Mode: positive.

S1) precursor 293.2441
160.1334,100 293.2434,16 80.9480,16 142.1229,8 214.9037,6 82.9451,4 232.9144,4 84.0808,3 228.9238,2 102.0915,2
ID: Best structure, with high confidence: Edetol, CC(O)CN(CCN(CC(C)O)CC(C)O)CC(C)O (C14H32N2O4, [M+H]+). Confidence 0.91. Eluted at 43 s.
Possible structures for C14H32N2O4 [M+H]+ (probability): Edetol, CC(O)CN(CCN(CC(C)O)CC(C)O)CC(C)O, p=91%; other, p=9%
Peak formulas, by exact mass: 142.1229 C8H16NO+ (C6H17NO3 lost); 160.1334 C8H18NO2+ (piece *CCN(CC(C)O)CC(C)O); 293.2434 C14H33N2O4+ (precursor)

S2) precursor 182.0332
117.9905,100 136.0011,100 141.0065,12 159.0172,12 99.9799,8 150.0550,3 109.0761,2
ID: No confident match or formula. Eluted at 44 s.

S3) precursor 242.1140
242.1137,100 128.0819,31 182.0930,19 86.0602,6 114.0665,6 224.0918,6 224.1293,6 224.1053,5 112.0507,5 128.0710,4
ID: The ion is C10H16N3O4+. Confidence 0.92. Eluted at 52 s.
Peak formulas, by exact mass: 86.0602 C4H8NO+ (C6H8N2O3 lost); 112.0507 C4H6N3O+ (C6H10O3 lost); 114.0665 C4H8N3O+ (C6H8O3 lost); 128.0710 C6H10NO2+ (C4H6N2O2 lost); 128.0819 C5H10N3O+ (C5H6O3 lost); 182.0930 C8H12N3O2+ (C2H4O2 lost); 242.1137 C10H16N3O4+ (precursor)

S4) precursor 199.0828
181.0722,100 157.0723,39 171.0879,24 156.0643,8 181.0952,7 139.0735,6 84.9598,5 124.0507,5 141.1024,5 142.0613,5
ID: Likely formula C7H10N4O3 ([M+H]+, ion C7H11N4O3+). Confidence 0.95. Eluted at 53 s.
Possible structures for C7H10N4O3 [M+H]+ (probability): 5-Acetylamino-6-amino-3-methyluracil, CC(=O)Nc1c(N)[nH]c(=O)n(C)c1=O, p=30%; 6-amino-5[N-methylformylamino]-1-methyluracil, CC(=O)Nc1c(O)nc(=O)n(C)c1N, p=5%; 2-hydroxy-1,7-dimethyl-3,9-dihydro-2H-purine-6,8-dione, CN1C(=O)c2c([nH]c(=O)n2C)NC1O, p=4%; other, p=61%
Peak formulas, by exact mass: 124.0507 C5H6N3O+ (C2H5NO2 lost); 142.0613 C5H8N3O2+ (C2H3NO lost); 157.0723 C5H9N4O2+ (C2H2O lost); 171.0879 C6H11N4O2+ (CO lost); 181.0722 C7H9N4O2+ (H2O lost)

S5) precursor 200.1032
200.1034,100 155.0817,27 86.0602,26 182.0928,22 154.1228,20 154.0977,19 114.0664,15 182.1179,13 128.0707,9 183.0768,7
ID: Best ion formula, uncertain: C8H14N3O3+. Confidence 0.78. Eluted at 56 s.
Peak formulas, by exact mass: 86.0602 C4H8NO+ (C4H6N2O2 lost); 114.0664 C4H8N3O+ (C4H6O2 lost); 128.0707 C6H10NO2+ (C2H4N2O lost); 154.0977 C7H12N3O+ (CH2O2 lost); 155.0817 C7H11N2O2+ (CH3NO lost); 182.0928 C8H12N3O2+ (H2O lost); 183.0768 C8H11N2O3+ (NH3 lost); 200.1034 C8H14N3O3+ (precursor)

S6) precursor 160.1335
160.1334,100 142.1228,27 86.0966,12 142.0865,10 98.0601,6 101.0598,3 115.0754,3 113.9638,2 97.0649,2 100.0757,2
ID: The ion is C8H18NO2+. Confidence 1.00. Eluted at 57 s.
Peak formulas, by exact mass: 86.0966 C5H12N+ (C3H6O2 lost); 97.0649 C6H9O+ (C2H9NO lost); 98.0601 C5H8NO+ (C3H10O lost); 100.0757 C5H10NO+ (C3H8O lost); 101.0598 C5H9O2+ (C3H9N lost); 115.0754 C6H11O2+ (C2H7N lost); 142.1228 C8H16NO+ (H2O lost); 160.1334 C8H18NO2+ (precursor)

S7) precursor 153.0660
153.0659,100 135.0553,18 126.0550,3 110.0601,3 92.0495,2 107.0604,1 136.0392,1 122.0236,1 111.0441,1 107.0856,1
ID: The ion is C7H9N2O2+. Confidence 1.00. Eluted at 59 s.
Peak formulas, by exact mass: 92.0495 C6H6N+ (CH3NO2 lost); 107.0604 C6H7N2+ (CH2O2 lost); 110.0601 C6H8NO+ (HNCO lost); 111.0441 C6H7O2+ (CH2N2 lost); 122.0236 C6H4NO2+ (CH5N lost); 126.0550 C6H8NO2+ (HCN lost); 135.0553 C7H7N2O+ (H2O lost); 136.0392 C7H6NO2+ (NH3 lost); 153.0659 C7H9N2O2+ (precursor)

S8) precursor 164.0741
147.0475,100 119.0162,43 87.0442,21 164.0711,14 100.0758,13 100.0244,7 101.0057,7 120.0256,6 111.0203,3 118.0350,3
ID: The ion is C6H14NO2S+. Confidence 0.99. Eluted at 64 s.
Peak formulas, by exact mass: 87.0442 C4H7O2+ (C2H7NS lost); 100.0758 C5H10NO+ (CH4OS lost); 101.0057 C4H5OS+ (C2H9NO lost); 119.0162 C4H7O2S+ (C2H7N lost); 147.0475 C6H11O2S+ (NH3 lost)

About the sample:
Source given for the study: environmental samples
Instrument: Q Exactive
Material: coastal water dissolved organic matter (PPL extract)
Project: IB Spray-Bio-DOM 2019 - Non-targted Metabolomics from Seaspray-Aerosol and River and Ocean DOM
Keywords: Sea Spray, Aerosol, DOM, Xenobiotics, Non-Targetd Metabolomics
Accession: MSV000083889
